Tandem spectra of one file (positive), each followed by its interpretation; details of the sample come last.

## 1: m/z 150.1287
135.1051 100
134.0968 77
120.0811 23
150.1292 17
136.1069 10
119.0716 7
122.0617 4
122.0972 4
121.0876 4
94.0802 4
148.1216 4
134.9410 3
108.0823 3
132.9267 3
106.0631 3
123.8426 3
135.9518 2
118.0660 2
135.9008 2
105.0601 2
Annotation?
Ion formula C10H16N+; adduct and structure open. Likely class: Pyridines and derivatives. (p = 1.00). Eluted at 323 s.

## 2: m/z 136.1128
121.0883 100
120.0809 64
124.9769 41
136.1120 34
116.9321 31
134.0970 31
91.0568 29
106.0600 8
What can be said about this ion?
Ion formula C9H14N+; adduct and structure open. (p = 0.99). Eluted at 410 s.

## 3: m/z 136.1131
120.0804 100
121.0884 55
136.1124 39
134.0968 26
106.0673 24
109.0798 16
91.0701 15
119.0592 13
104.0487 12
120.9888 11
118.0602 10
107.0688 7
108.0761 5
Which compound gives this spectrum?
Ion formula C9H14N+; adduct and structure open. (p = 1.00). Eluted at 508 s.

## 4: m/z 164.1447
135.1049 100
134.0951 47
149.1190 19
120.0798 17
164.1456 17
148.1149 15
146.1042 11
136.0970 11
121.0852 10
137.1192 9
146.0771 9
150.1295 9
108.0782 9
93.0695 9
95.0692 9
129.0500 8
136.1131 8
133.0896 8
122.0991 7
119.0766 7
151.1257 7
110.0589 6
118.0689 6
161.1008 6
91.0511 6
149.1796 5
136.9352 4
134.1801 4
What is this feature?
Likely formula C11H17N ([M+H]+, ion C11H18N+). Likely class: Pyridines and derivatives. (p = 0.94). Eluted at 599 s.

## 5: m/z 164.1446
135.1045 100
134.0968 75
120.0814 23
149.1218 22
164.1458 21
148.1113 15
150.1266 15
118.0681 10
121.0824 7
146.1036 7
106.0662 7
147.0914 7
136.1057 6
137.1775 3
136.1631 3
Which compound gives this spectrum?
Likely formula C11H17N ([M+H]+, ion C11H18N+). Likely class: Pyridines and derivatives. (p = 0.98). Eluted at 632 s.

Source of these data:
Organism: Homo sapiens
Instrument: maXis
Method: maXis qTOF, positive mode
Clinical group: cystic fibrosis
Extract: ethyl acetate then methanol
Material: sputum
Title: 4y longitudinal
